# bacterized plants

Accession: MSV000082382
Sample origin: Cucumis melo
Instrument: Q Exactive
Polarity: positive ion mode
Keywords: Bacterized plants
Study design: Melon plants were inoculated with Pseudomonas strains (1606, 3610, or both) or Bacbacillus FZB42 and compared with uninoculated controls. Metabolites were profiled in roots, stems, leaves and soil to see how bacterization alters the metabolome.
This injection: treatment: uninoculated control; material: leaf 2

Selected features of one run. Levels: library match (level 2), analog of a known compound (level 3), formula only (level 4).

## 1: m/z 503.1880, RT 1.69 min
81.0338 (151, C5H5O+), 85.0286 (112, C4H5O2+), 97.0285 (55, C5H5O2+), 99.0440 (70, C5H7O2+), 207.0767 (999, C10H11N2O3+), 323.1240 (546, C15H19N2O6+ (loss of C6H12O6)), 341.1347 (723, C15H21N2O7+ (loss of C6H10O5))
What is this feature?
Likely formula C21H30N2O12 ([M+H]+, ion C21H31N2O12+). Estimated probability 0.94.

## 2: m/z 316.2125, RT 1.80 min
81.0701 (58, C6H9+), 84.0808 (47, C5H10N+), 102.0914 (999, C5H12NO+), 123.1169 (189, C9H15+ (loss of C7H15NO5)), 128.1071 (39), 316.2122 (603, precursor)
Identity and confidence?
Likely formula C16H29NO5 ([M+H]+, ion C16H30NO5+). Likely class: Fatty Acyls. Estimated probability 0.91.
Candidates for C16H29NO5 [M+H]+, with the chance of each: COC(=O)CCC(=O)OCCN1C(C)(C)CC(O)CC1(C)C, p=0.11; CC1(C)CC(OC(=O)CCCC(=O)O)CC(C)(C)N1CCO (in silico), p=0.03; COC(=O)CCC(=O)OC1CC(C)(C)N(CCO)C(C)(C)C1 (in silico), p=0.03; other, p=0.83

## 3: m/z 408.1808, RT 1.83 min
83.0857 (202, C6H11+), 116.0166 (191, C4H6NOS+), 144.0116 (235, C5H6NO2S+), 159.0840 (266, C8H15OS+), 162.0222 (999, C5H8NO3S+), 262.1110 (355, C11H20NO4S+ (loss of C5H10N2O3)), 279.1371 (71, C11H23N2O4S+ (loss of C5H7NO3)), 333.1491 (115, C14H25N2O5S+ (loss of C2H5NO2))
Which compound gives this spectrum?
Likely formula C16H29N3O7S ([M+H]+, ion C16H30N3O7S+). Likely class: Carboxylic acids and derivatives. Estimated probability 1.00.
Candidates for C16H29N3O7S [M+H]+, with the chance of each: CCCC(CCO)SCC(NC(=O)CCC(N)C(=O)O)C(=O)NCC(=O)O, p=0.30; other, p=0.70

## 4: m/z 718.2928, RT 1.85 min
91.0542 (44, C7H7+), 103.0543 (92, C8H7+), 105.0700 (121, C8H9+), 119.0493 (94, C8H7O+), 131.0492 (999, C9H7O+), 133.0285 (45, C8H5O2+), 133.0648 (140, C9H9O+), 137.0600 (279, C8H9O2+), 147.0443 (96, C9H7O2+), 151.0757 (141, C9H11O2+), 161.0600 (998, C10H9O2+), 163.0755 (708, C10H11O2+), 175.0757 (112, C11H11O2+), 179.0704 (237, C10H11O3+), 187.0757 (140, C12H11O2+), 279.1023 (33), 291.0993 (37), 311.1266 (220)
What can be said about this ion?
Likely formula C32H44O17 ([M+NH4]+, ion C32H48NO17+). Estimated probability 1.00.
Candidates for C32H44O17 [M+NH4]+, with the chance of each: COc1cc(C=CCOC2OC(CO)C(O)C(O)C2O)ccc1OC(CO)C(O)c1ccc(OC2OC(CO)C(O)C(O)C2O)c(OC)c1, p=0.14; COc1cc(C=CCO)ccc1OC(CO)C(OC1OC(CO)C(O)C(O)C1O)c1ccc(OC2OC(CO)C(O)C(O)C2O)c(OC)c1 (in silico), p=0.03; other, p=0.83

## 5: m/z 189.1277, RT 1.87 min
105.0701 (72, C8H9+ (loss of C5H8O)), 119.0855 (102, C9H11+ (loss of C4H6O)), 131.0859 (34, C10H11+ (loss of C3H6O)), 133.0648 (48, C9H9O+ (loss of C4H8)), 133.1013 (34, C10H13+ (loss of C3H4O)), 143.0857 (37, C11H11+ (loss of C2H6O)), 145.1012 (190, C11H13+ (loss of C2H4O)), 147.0805 (68, C10H11O+ (loss of C3H6)), 147.1169 (247, C11H15+ (loss of C2H2O)), 156.0935 (233, C12H12+•), 159.1173 (92, C12H15+ (loss of CH2O)), 171.1170 (490, C13H15+ (loss of H2O)), 174.1040 (80, C12H14O+•), 189.1276 (999, precursor)
What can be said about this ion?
Composition C13H17O+; not identified further. Estimated probability 1.00.

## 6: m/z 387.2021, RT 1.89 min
81.0700 (60, C6H9+), 85.0286 (635, C4H5O2+), 105.0699 (41, C8H9+), 109.1013 (136, C8H13+), 121.1009 (47, C9H13+), 123.0809 (32), 123.1169 (999, C9H15+), 147.1165 (177, C11H15+), 149.0965 (48, C10H13O+), 189.1277 (135, C13H17O+ (loss of C6H14O7)), 207.0668 (38), 207.1380 (400, C13H19O2+ (loss of C6H12O6))
Best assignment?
Composition C19H31O8+; not identified further. Likely class: Prenol lipids. Estimated probability 0.99.

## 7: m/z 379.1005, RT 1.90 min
185.0422 (616, C6H10NaO5+ (loss of C10H10O4)), 217.0473 (177, C10H10NaO4+ (loss of C6H10O5)), 379.1003 (999, precursor)
Annotation?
Likely formula C16H20O9 ([M+Na]+, ion C16H20NaO9+). Estimated probability 0.98.
Candidates for C16H20O9 [M+Na]+, with the chance of each: Feruloyl Hexoside, COc1cc(C=CC(=O)OC2OC(CO)C(O)C(O)C2O)ccc1O, p=0.07; COc1cc(C=CC(=O)O)ccc1OC1OC(CO)C(O)C(O)C1O, p=0.07; other, p=0.86

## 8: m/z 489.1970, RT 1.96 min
83.0493 (68, C5H7O+), 85.0287 (139, C4H5O2+), 91.0547 (63, C7H7+), 93.0701 (313, C7H9+), 97.0286 (42, C5H5O2+), 105.0184 (43, C3H5O4+), 109.0286 (43, C6H5O2+), 121.0649 (999, C8H9O+), 127.0390 (193, C6H7O3+), 127.0755 (82, C7H11O2+), 149.0961 (114, C10H13O+), 159.0288 (31), 159.1170 (122, C12H15+), 175.1119 (79, C12H15O+), 177.1279 (38), 187.1117 (91, C13H15O+), 205.1224 (655, C13H17O2+), 223.1335 (469, C13H19O3+)
Annotation?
Composition C22H33O12+; not identified further. Estimated probability 0.94.

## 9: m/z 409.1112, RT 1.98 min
102.1136 (27), 129.9119 (29), 185.0422 (597, C6H10NaO5+), 247.0577 (351, C11H12NaO5+ (loss of C6H10O5)), 409.1111 (999, precursor)
Best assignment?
Likely formula C17H22O10 ([M+Na]+, ion C17H22NaO10+). Estimated probability 0.99.

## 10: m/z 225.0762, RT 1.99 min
91.0543 (115, C7H7+ benzyl/tropylium), 95.0856 (65), 119.0493 (299, C8H7O+ (loss of C3H6O4)), 121.0652 (31), 147.0442 (337, C9H7O2+ coumaroyl acylium), 175.0392 (842, C10H7O3+ (loss of CH6O2)), 192.0416 (203, C10H8O4+•), 207.0655 (999, C11H11O4+ (loss of H2O))
Which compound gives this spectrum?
Level 2: Sinapic acid | C11H12O5 | [M+H]+ | COc1cc(C=CC(=O)O)cc(OC)c1O. Class: Phenylpropanoids and polyketides > Cinnamic acids and derivatives.

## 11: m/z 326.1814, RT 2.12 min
83.0857 (312, C6H11+), 85.0286 (999, C4H5O2+), 91.0392 (50, C3H7O3+), 97.0285 (225, C5H5O2+), 99.0441 (57, C5H7O2+), 101.0963 (245, C6H13O+), 109.0286 (102, C6H5O2+), 127.0391 (397, C6H7O3+ (loss of C7H21NO5)), 145.0497 (594, C6H9O4+ (loss of C7H19NO4)), 163.0603 (82, C6H11O5+ (loss of C7H17NO3))
Best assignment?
Likely formula C13H24O8 ([M+NH4]+, ion C13H28NO8+). Estimated probability 0.98.

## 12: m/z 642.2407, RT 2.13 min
137.0597 (679, C8H9O2+), 175.0755 (999, C11H11O2+), 187.0755 (400, C12H11O2+), 189.0912 (139, C12H13O2+), 205.0860 (122, C12H13O3+), 217.0858 (147, C13H13O3+), 235.0971 (148, C13H15O4+), 263.1068 (41, C18H15O2+), 271.0966 (90, C16H15O4+), 279.1021 (36), 291.1013 (184, C19H15O3+), 311.1282 (132, C19H19O4+), 323.1276 (279, C20H19O4+), 341.1392 (385, C20H21O5+)
Best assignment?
Likely formula C29H36O15 ([M+NH4]+, ion C29H40NO15+). Estimated probability 0.99.
